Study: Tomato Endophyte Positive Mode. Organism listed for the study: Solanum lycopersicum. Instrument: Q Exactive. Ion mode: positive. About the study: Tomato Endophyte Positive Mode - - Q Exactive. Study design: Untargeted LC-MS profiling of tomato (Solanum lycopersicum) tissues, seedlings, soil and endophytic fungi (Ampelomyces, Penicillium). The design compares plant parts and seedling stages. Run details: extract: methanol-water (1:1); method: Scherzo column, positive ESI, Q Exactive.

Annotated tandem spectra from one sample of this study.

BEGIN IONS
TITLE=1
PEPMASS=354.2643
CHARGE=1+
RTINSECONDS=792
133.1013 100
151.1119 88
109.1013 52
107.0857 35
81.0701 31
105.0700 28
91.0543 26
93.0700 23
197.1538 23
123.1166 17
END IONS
Composition C20H36NO4+; not identified further. Likely class: Fatty Acyls. Confidence 1.00.
Assigned peaks: 81.0701: C6H9+; 91.0543: C7H7+; 93.0700: C7H9+; 105.0700: C8H9+; 107.0857: C8H11+; 109.1013: C8H13+; 123.1166: C9H15+; 133.1013: C10H13+; 151.1119: C10H15O+; 197.1538: C12H21O2+

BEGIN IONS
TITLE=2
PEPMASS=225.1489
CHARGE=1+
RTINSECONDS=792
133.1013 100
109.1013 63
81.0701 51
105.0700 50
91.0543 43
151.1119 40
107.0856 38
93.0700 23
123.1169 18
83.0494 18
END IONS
Ion C13H21O3+, likely [M+H]+ of C13H20O3; structure open. Confidence 0.86.
Assigned peaks: 81.0701: C6H9+; 83.0494: C5H7O+; 91.0543: C7H7+; 93.0700: C7H9+; 105.0700: C8H9+; 107.0856: C8H11+; 109.1013: C8H13+; 123.1169: C9H15+; 133.1013: C10H13+; 151.1119: C10H15O+

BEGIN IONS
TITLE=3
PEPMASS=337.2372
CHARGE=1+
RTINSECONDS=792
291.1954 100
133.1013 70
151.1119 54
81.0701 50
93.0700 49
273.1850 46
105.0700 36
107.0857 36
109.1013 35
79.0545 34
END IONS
Composition C20H33O4+; not identified further. Confidence 1.00.
Assigned peaks: 79.0545: C6H7+; 81.0701: C6H9+; 93.0700: C7H9+; 105.0700: C8H9+; 107.0857: C8H11+; 109.1013: C8H13+; 133.1013: C10H13+; 151.1119: C10H15O+; 273.1850: C18H25O2+; 291.1954: C18H27O3+

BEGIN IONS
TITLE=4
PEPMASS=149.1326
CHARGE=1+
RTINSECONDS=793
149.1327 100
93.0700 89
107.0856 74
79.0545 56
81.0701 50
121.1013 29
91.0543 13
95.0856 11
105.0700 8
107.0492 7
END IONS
Composition C11H17+; not identified further. Confidence 1.00.
Assigned peaks: 79.0545: C6H7+; 81.0701: C6H9+; 91.0543: C7H7+; 93.0700: C7H9+; 95.0856: C7H11+; 105.0700: C8H9+; 107.0856: C8H11+; 149.1327: C11H17+ (precursor)

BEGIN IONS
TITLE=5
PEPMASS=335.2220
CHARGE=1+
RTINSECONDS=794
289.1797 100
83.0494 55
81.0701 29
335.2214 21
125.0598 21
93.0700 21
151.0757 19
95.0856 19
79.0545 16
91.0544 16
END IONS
Composition C20H31O4+; not identified further. May be an in-source fragment. Confidence 1.00.
Assigned peaks: 79.0545: C6H7+; 81.0701: C6H9+; 83.0494: C5H7O+; 91.0544: C7H7+; 93.0700: C7H9+; 95.0856: C7H11+; 125.0598: C7H9O2+; 151.0757: C9H11O2+; 289.1797: C18H25O3+; 335.2214: C20H31O4+ (precursor)

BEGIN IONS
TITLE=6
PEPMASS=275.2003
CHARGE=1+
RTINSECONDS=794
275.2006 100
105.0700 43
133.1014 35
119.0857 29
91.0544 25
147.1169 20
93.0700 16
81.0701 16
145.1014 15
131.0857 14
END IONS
Composition C18H27O2+; not identified further. Likely class: Fatty Acyls. Confidence 1.00.
Assigned peaks: 81.0701: C6H9+; 91.0544: C7H7+; 93.0700: C7H9+; 105.0700: C8H9+; 119.0857: C9H11+; 131.0857: C10H11+; 133.1014: C10H13+; 145.1014: C11H13+; 147.1169: C11H15+; 275.2006: C18H27O2+ (precursor)

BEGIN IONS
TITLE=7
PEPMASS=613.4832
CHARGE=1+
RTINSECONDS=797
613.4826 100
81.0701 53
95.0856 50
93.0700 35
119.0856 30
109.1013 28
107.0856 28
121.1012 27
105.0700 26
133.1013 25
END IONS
Ion C39H65O5+, likely [M+H]+ of C39H64O5; structure open. Likely class: Glycerolipids. Confidence 0.94.
Assigned peaks: 81.0701: C6H9+; 93.0700: C7H9+; 95.0856: C7H11+; 105.0700: C8H9+; 107.0856: C8H11+; 109.1013: C8H13+; 119.0856: C9H11+; 133.1013: C10H13+; 613.4826: C39H65O5+ (precursor)

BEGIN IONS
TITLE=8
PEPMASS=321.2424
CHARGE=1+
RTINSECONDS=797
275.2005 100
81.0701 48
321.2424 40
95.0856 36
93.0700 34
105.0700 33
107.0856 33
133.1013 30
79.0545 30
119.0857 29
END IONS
Composition C20H33O3+; not identified further. Confidence 1.00.
Assigned peaks: 79.0545: C6H7+; 81.0701: C6H9+; 93.0700: C7H9+; 95.0856: C7H11+; 105.0700: C8H9+; 107.0856: C8H11+; 119.0857: C9H11+; 133.1013: C10H13+; 275.2005: C18H27O2+; 321.2424: C20H33O3+ (precursor)

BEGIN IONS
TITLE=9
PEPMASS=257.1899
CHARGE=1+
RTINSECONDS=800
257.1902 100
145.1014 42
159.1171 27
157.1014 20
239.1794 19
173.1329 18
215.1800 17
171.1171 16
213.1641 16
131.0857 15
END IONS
Composition C18H25O+; not identified further. Confidence 1.00.
Assigned peaks: 131.0857: C10H11+; 145.1014: C11H13+; 157.1014: C12H13+; 159.1171: C12H15+; 171.1171: C13H15+; 173.1329: C13H17+; 213.1641: C16H21+; 215.1800: C16H23+; 239.1794: C18H23+; 257.1902: C18H25O+ (precursor)

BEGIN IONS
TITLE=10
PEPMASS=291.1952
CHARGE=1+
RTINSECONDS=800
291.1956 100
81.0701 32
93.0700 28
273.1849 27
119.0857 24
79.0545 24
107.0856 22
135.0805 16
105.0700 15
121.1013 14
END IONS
Composition C18H27O3+; not identified further. Confidence 1.00.
Assigned peaks: 79.0545: C6H7+; 81.0701: C6H9+; 93.0700: C7H9+; 105.0700: C8H9+; 107.0856: C8H11+; 119.0857: C9H11+; 135.0805: C9H11O+; 273.1849: C18H25O2+; 291.1956: C18H27O3+ (precursor)

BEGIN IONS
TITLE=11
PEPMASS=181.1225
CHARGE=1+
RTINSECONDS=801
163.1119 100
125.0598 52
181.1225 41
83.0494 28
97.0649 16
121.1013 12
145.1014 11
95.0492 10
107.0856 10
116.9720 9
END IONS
Ion C11H17O2+, likely [M+H]+ of C11H16O2; structure open. Confidence 0.95.
Candidates for C11H16O2 [M+H]+, with the chance of each: 10% 3-methyl-1-(7-oxabicyclo[2.2.1]heptan-2-yl)but-2-en-1-one, CC(C)=CC(=O)C1CC2CCC1O2; 6% 2,2-dimethyl-5,6,7,8-tetrahydro-3H-chromen-4-one, CC1(C)CC(=O)C2=C(CCCC2)O1; 3% CC(C)=CC(=O)CC1CCCC1=O (in silico); 81% something else
Assigned peaks: 83.0494: C5H7O+; 95.0492: C6H7O+; 97.0649: C6H9O+; 107.0856: C8H11+; 125.0598: C7H9O2+; 145.1014: C11H13+; 163.1119: C11H15O+; 181.1225: C11H17O2+ (precursor)

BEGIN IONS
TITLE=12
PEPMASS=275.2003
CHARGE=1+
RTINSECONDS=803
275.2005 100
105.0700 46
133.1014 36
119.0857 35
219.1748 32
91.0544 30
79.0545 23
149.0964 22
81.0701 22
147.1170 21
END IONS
Composition C18H27O2+; not identified further. Confidence 1.00.
Assigned peaks: 79.0545: C6H7+; 81.0701: C6H9+; 91.0544: C7H7+; 105.0700: C8H9+; 119.0857: C9H11+; 133.1014: C10H13+; 147.1170: C11H15+; 149.0964: C10H13O+; 219.1748: C15H23O+; 275.2005: C18H27O2+ (precursor)

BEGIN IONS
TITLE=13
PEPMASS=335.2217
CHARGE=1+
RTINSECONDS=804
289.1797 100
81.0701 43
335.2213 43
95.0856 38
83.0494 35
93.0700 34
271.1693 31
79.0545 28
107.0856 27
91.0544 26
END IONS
Composition C20H31O4+; not identified further. Confidence 1.00.
Assigned peaks: 79.0545: C6H7+; 81.0701: C6H9+; 83.0494: C5H7O+; 91.0544: C7H7+; 93.0700: C7H9+; 95.0856: C7H11+; 107.0856: C8H11+; 271.1693: C18H23O2+; 289.1797: C18H25O3+; 335.2213: C20H31O4+ (precursor)

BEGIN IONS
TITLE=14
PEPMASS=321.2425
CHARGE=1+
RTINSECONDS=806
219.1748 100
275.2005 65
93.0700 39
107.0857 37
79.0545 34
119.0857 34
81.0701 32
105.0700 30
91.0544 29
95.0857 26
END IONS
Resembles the [M+H-2H2O]+ spectrum of FA 18:2;O3 (m/z 293.2111); the precursor differs by +C2H4. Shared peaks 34, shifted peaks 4. Ion formula C20H33O3+. Reads as C2H4 more (chain two carbons longer, or two methyls). The formula is firmer than the structure.
Assigned peaks: 79.0545: C6H7+; 81.0701: C6H9+; 91.0544: C7H7+; 93.0700: C7H9+; 95.0857: C7H11+; 105.0700: C8H9+; 107.0857: C8H11+; 119.0857: C9H11+; 275.2005: C18H27O2+

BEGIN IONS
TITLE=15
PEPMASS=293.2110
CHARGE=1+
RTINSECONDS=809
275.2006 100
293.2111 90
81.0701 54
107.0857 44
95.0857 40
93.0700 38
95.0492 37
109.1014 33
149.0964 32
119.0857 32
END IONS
Composition C18H29O3+; not identified further. Likely class: Fatty Acyls. Confidence 1.00.
Assigned peaks: 81.0701: C6H9+; 93.0700: C7H9+; 95.0492: C6H7O+; 95.0857: C7H11+; 107.0857: C8H11+; 109.1014: C8H13+; 119.0857: C9H11+; 149.0964: C10H13O+; 275.2006: C18H27O2+; 293.2111: C18H29O3+ (precursor)

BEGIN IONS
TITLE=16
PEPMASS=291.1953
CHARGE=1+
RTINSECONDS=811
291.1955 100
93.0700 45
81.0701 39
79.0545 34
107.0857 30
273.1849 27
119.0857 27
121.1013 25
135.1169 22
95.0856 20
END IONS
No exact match. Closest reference: 8-[3-oxo-2-[(E)-pent-2-enyl]cyclopenten-1-yl]octanoic acid, CCC=CCC1=C(CCCCCCCC(=O)O)CCC1=O ([M+H]+ 293.2111), shifted by -2.0157 (-H2). (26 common, 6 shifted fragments) Likely C18H26O3, observed as [M+H]+. Probably two fewer hydrogens (one more ring or double bond); the site is not known. Treat the relationship as a lead only.
Assigned peaks: 79.0545: C6H7+; 81.0701: C6H9+; 93.0700: C7H9+; 95.0856: C7H11+; 107.0857: C8H11+; 119.0857: C9H11+; 135.1169: C10H15+; 273.1849: C18H25O2+; 291.1955: C18H27O3+ (precursor)

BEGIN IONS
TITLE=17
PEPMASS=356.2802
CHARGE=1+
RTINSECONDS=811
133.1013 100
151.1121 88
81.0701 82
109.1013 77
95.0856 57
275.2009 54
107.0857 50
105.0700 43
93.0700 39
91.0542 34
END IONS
Ion C20H38NO4+, likely [M+NH4]+ of C20H34O4; structure open. Confidence 0.98.
Assigned peaks: 81.0701: C6H9+; 91.0542: C7H7+; 93.0700: C7H9+; 95.0856: C7H11+; 105.0700: C8H9+; 107.0857: C8H11+; 109.1013: C8H13+; 133.1013: C10H13+; 151.1121: C10H15O+; 275.2009: C18H27O2+

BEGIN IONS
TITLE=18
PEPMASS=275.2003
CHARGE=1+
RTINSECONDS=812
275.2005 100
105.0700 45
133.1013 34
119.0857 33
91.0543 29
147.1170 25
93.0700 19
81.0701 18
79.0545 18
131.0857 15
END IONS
Composition C18H27O2+; not identified further. Likely class: Fatty Acyls. Confidence 1.00.
Assigned peaks: 79.0545: C6H7+; 81.0701: C6H9+; 91.0543: C7H7+; 93.0700: C7H9+; 105.0700: C8H9+; 119.0857: C9H11+; 131.0857: C10H11+; 133.1013: C10H13+; 147.1170: C11H15+; 275.2005: C18H27O2+ (precursor)

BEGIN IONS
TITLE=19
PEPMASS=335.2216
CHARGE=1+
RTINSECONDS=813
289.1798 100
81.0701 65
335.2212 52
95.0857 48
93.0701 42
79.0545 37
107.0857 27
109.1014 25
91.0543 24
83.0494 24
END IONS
Composition C20H31O4+; not identified further. Confidence 0.99.
Assigned peaks: 79.0545: C6H7+; 81.0701: C6H9+; 83.0494: C5H7O+; 91.0543: C7H7+; 93.0701: C7H9+; 95.0857: C7H11+; 107.0857: C8H11+; 109.1014: C8H13+; 289.1798: C18H25O3+; 335.2212: C20H31O4+ (precursor)

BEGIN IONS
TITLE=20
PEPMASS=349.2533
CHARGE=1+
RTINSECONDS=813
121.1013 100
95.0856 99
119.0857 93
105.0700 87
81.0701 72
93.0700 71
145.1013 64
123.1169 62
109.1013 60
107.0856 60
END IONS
Composition C25H33O+; not identified further. Confidence 0.91.
Candidates, with the chance of each: 9% CC(C=O)=CC=CC=C(C)C=CC=C(C)C=CC1C(C)=CC(O)CC1(C)C as [M+H-H2O]+; 4% CC(C=O)=CC=CC=C(C)C=CC=C(C)C=CC1C(C)=CC=CC1(C)C as [M+H]+ (in silico); 3% CC(C)=CC=CC(C)=CC=CC(C)=CC=CC=C(C)C=CC=C(C)C=O as [M+H]+ (in silico); 84% something else
Assigned peaks: 81.0701: C6H9+; 93.0700: C7H9+; 95.0856: C7H11+; 105.0700: C8H9+; 107.0856: C8H11+; 109.1013: C8H13+; 119.0857: C9H11+; 123.1169: C9H15+; 145.1013: C11H13+

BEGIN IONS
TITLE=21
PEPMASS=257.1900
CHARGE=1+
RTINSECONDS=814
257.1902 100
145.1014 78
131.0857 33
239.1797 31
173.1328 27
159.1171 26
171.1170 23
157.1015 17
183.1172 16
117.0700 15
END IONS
Composition C18H25O+; not identified further. Confidence 1.00.
Assigned peaks: 117.0700: C9H9+; 131.0857: C10H11+; 145.1014: C11H13+; 157.1015: C12H13+; 159.1171: C12H15+; 171.1170: C13H15+; 173.1328: C13H17+; 183.1172: C14H15+; 239.1797: C18H23+; 257.1902: C18H25O+ (precursor)

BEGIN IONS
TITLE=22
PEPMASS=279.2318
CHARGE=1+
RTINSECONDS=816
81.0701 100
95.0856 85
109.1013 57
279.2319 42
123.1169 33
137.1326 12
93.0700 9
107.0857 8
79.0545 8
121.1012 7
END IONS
[M+H]+ of FA 18:3, C18H30O2; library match, given at the level the spectrum supports. Belongs to fatty acid.
Assigned peaks: 79.0545: C6H7+; 81.0701: C6H9+; 93.0700: C7H9+; 95.0856: C7H11+; 107.0857: C8H11+; 109.1013: C8H13+; 123.1169: C9H15+; 137.1326: C10H17+; 279.2319: C18H31O2+ (precursor)

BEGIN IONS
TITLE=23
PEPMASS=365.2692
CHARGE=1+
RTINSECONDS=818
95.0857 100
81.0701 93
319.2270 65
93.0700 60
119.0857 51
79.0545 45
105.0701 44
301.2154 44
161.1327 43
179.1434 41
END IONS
Level 3: related to the [M+H-H2O]+ ion of alprostadil, CCCCCC(O)C=CC1C(O)CC(=O)C1CCCCCCC(=O)O, with +C2H4 (+28.0313 Da). (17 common, 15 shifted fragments) That gives C22H37O4+. The link is tentative.
Assigned peaks: 79.0545: C6H7+; 81.0701: C6H9+; 93.0700: C7H9+; 95.0857: C7H11+; 105.0701: C8H9+; 119.0857: C9H11+; 161.1327: C12H17+; 301.2154: C20H29O2+; 319.2270: C20H31O3+

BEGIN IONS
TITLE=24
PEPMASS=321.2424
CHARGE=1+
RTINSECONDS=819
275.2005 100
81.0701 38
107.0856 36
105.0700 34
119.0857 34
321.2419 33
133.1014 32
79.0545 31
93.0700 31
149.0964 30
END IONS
Composition C20H33O3+; not identified further. Confidence 1.00.
Assigned peaks: 79.0545: C6H7+; 81.0701: C6H9+; 93.0700: C7H9+; 105.0700: C8H9+; 107.0856: C8H11+; 119.0857: C9H11+; 133.1014: C10H13+; 149.0964: C10H13O+; 275.2005: C18H27O2+; 321.2419: C20H33O3+ (precursor)

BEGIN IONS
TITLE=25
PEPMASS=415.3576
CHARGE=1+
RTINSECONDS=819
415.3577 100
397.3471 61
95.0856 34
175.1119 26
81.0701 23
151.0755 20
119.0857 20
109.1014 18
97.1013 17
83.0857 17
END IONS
Ion C28H47O2+, likely [M+H]+ of C28H46O2; structure open. Likely class: Steroids and steroid derivatives. Confidence 0.82.
Candidates for C28H46O2 [M+H]+, with the chance of each: 12% 7-Ketocampesterol, CC(C)C(C)CCC(C)C1CCC2C3C(=O)C=C4CC(O)CCC4(C)C3CCC12C; 10% CC(C)C(C)CCC(C)C1CCC2C3C(C=O)=C4CC(O)CCC4(C)C3CCC12C; 4% 5a-Campestan-3,6-dion, CC(C)C(C)CCC(C)C1CCC2C3CC(=O)C4CC(=O)CCC4(C)C3CCC12C; 4% CCC(CCCC1CCC2C3C(=O)C=C4CC(O)CCC4(C)C3CCC12C)C(C)C; 3% CC(CCCC(C)(C)C)C1CCC2C3C(=O)C=C4CC(O)CCC4(C)C3CCC12C; 67% something else
Assigned peaks: 81.0701: C6H9+; 83.0857: C6H11+; 95.0856: C7H11+; 97.1013: C7H13+; 109.1014: C8H13+; 119.0857: C9H11+; 151.0755: C9H11O2+; 175.1119: C12H15O+; 397.3471: C28H45O+; 415.3577: C28H47O2+ (precursor)

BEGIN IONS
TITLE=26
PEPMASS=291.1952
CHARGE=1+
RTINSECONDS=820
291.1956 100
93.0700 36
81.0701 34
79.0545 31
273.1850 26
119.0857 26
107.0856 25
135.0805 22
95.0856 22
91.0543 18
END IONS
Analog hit: FA 18:4+1O | CCC=CCC1C(=O)C=CC1CCCCCCCC(=O)O | [M+H-H2O]+ | delta +15.9949 | +O. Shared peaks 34, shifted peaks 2. That gives C18H27O3+. Probably an extra oxygen (hydroxylated or oxidized form); the site is not known. The link is tentative.
Assigned peaks: 79.0545: C6H7+; 81.0701: C6H9+; 91.0543: C7H7+; 93.0700: C7H9+; 95.0856: C7H11+; 107.0856: C8H11+; 119.0857: C9H11+; 135.0805: C9H11O+; 273.1850: C18H25O2+; 291.1956: C18H27O3+ (precursor)

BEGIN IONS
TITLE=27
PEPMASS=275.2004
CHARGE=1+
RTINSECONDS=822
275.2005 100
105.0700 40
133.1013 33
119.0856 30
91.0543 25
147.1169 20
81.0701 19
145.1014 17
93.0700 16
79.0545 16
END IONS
Composition C18H27O2+; not identified further. Likely class: Fatty Acyls. May be an in-source fragment. Confidence 1.00.
Assigned peaks: 79.0545: C6H7+; 81.0701: C6H9+; 91.0543: C7H7+; 93.0700: C7H9+; 105.0700: C8H9+; 119.0856: C9H11+; 133.1013: C10H13+; 145.1014: C11H13+; 147.1169: C11H15+; 275.2005: C18H27O2+ (precursor)

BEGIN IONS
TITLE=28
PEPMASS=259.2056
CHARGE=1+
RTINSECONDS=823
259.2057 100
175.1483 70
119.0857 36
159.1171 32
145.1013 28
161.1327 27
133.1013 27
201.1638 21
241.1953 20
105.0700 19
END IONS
Composition C18H27O+; not identified further. Likely class: Prenol lipids. Confidence 1.00.
Assigned peaks: 105.0700: C8H9+; 119.0857: C9H11+; 133.1013: C10H13+; 145.1013: C11H13+; 159.1171: C12H15+; 161.1327: C12H17+; 175.1483: C13H19+; 201.1638: C15H21+; 241.1953: C18H25+; 259.2057: C18H27O+ (precursor)

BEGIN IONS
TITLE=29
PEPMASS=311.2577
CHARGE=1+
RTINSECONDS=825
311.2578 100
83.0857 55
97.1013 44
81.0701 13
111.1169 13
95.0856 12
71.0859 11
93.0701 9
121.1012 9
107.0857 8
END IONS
Composition C19H35O3+; not identified further. Likely class: Glycerolipids. Confidence 1.00.
Assigned peaks: 71.0859: C5H11+; 81.0701: C6H9+; 83.0857: C6H11+; 93.0701: C7H9+; 95.0856: C7H11+; 97.1013: C7H13+; 107.0857: C8H11+; 111.1169: C8H15+; 311.2578: C19H35O3+ (precursor)

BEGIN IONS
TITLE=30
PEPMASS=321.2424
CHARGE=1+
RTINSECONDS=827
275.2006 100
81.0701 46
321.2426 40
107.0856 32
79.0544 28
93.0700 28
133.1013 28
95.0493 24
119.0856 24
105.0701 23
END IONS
Composition C20H33O3+; not identified further. Confidence 1.00.
Assigned peaks: 79.0544: C6H7+; 81.0701: C6H9+; 93.0700: C7H9+; 95.0493: C6H7O+; 105.0701: C8H9+; 107.0856: C8H11+; 119.0856: C9H11+; 133.1013: C10H13+; 275.2006: C18H27O2+; 321.2426: C20H33O3+ (precursor)

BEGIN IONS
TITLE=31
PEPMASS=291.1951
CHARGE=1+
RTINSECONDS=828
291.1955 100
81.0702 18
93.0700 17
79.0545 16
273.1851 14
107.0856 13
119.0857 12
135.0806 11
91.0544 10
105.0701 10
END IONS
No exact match. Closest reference: 8-[3-oxo-2-[(E)-pent-2-enyl]cyclopenten-1-yl]octanoic acid, CCC=CCC1=C(CCCCCCCC(=O)O)CCC1=O ([M+H]+ 293.2111), shifted by -2.0157 (-H2). 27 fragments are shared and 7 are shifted. So [M+H]+ of C18H26O3. Probably two fewer hydrogens (one more ring or double bond); the site is not known. Treat the relationship as a lead only.
Assigned peaks: 79.0545: C6H7+; 81.0702: C6H9+; 91.0544: C7H7+; 93.0700: C7H9+; 105.0701: C8H9+; 107.0856: C8H11+; 119.0857: C9H11+; 135.0806: C9H11O+; 273.1851: C18H25O2+; 291.1955: C18H27O3+ (precursor)

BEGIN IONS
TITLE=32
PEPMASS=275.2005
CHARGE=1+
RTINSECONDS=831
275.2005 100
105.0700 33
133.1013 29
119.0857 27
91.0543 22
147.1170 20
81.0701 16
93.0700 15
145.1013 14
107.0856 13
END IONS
Composition C18H27O2+; not identified further. Likely class: Fatty Acyls. May be an in-source fragment. Confidence 1.00. Co-elutes with 30, which gives this ion as a fragment: possibly formed in the source.
Assigned peaks: 81.0701: C6H9+; 91.0543: C7H7+; 93.0700: C7H9+; 105.0700: C8H9+; 107.0856: C8H11+; 119.0857: C9H11+; 133.1013: C10H13+; 145.1013: C11H13+; 147.1170: C11H15+; 275.2005: C18H27O2+ (precursor)

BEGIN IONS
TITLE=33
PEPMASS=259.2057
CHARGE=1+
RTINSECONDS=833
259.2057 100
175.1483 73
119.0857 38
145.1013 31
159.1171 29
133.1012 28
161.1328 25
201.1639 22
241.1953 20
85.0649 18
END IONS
Composition C18H27O+; not identified further. Likely class: Prenol lipids. Confidence 1.00.
Assigned peaks: 85.0649: C5H9O+; 119.0857: C9H11+; 133.1012: C10H13+; 145.1013: C11H13+; 159.1171: C12H15+; 161.1328: C12H17+; 175.1483: C13H19+; 201.1639: C15H21+; 241.1953: C18H25+; 259.2057: C18H27O+ (precursor)

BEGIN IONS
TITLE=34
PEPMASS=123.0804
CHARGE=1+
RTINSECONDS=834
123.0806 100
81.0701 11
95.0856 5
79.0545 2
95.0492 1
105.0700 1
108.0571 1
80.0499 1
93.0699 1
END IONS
Composition C8H11O+; not identified further. Confidence 1.00.
Assigned peaks: 79.0545: C6H7+; 81.0701: C6H9+; 93.0699: C7H9+; 95.0492: C6H7O+; 95.0856: C7H11+; 105.0700: C8H9+; 123.0806: C8H11O+ (precursor)

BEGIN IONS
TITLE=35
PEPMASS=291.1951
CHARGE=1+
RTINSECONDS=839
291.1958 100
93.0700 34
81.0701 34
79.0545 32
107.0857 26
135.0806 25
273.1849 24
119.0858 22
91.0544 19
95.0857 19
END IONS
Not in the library, but it fragments like 8-[3-oxo-2-[(E)-pent-2-enyl]cyclopenten-1-yl]octanoic acid (CCC=CCC1=C(CCCCCCCC(=O)O)CCC1=O) offset by -2.0157 = -H2. (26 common, 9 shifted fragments) That gives C18H26O3 ([M+H]+). Most simply two fewer hydrogens (one more ring or double bond), position undetermined. The link is tentative.
Assigned peaks: 79.0545: C6H7+; 81.0701: C6H9+; 91.0544: C7H7+; 93.0700: C7H9+; 95.0857: C7H11+; 107.0857: C8H11+; 119.0858: C9H11+; 135.0806: C9H11O+; 273.1849: C18H25O2+; 291.1958: C18H27O3+ (precursor)

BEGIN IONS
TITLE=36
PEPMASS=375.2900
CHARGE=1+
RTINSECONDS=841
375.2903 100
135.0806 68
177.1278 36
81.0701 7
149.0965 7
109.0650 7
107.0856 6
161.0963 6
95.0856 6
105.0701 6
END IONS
Composition C24H39O3+; not identified further. Likely class: Fatty Acyls. Confidence 0.96.
Assigned peaks: 81.0701: C6H9+; 95.0856: C7H11+; 105.0701: C8H9+; 107.0856: C8H11+; 109.0650: C7H9O+; 135.0806: C9H11O+; 149.0965: C10H13O+; 161.0963: C11H13O+; 177.1278: C12H17O+; 375.2903: C24H39O3+ (precursor)

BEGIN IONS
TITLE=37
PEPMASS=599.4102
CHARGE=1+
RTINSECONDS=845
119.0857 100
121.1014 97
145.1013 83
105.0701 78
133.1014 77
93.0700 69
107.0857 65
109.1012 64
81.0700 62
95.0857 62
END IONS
Composition C40H55O4+; not identified further. Likely class: Prenol lipids. Confidence 0.94.
Assigned peaks: 81.0700: C6H9+; 93.0700: C7H9+; 95.0857: C7H11+; 105.0701: C8H9+; 107.0857: C8H11+; 109.1012: C8H13+; 119.0857: C9H11+; 133.1014: C10H13+; 145.1013: C11H13+

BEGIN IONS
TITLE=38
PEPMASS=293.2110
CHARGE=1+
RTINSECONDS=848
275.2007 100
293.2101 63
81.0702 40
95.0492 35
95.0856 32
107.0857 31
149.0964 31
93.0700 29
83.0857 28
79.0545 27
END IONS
Composition C18H29O3+; not identified further. Confidence 0.99.
Assigned peaks: 79.0545: C6H7+; 81.0702: C6H9+; 83.0857: C6H11+; 93.0700: C7H9+; 95.0492: C6H7O+; 95.0856: C7H11+; 107.0857: C8H11+; 149.0964: C10H13O+; 275.2007: C18H27O2+; 293.2101: C18H29O3+ (precursor)
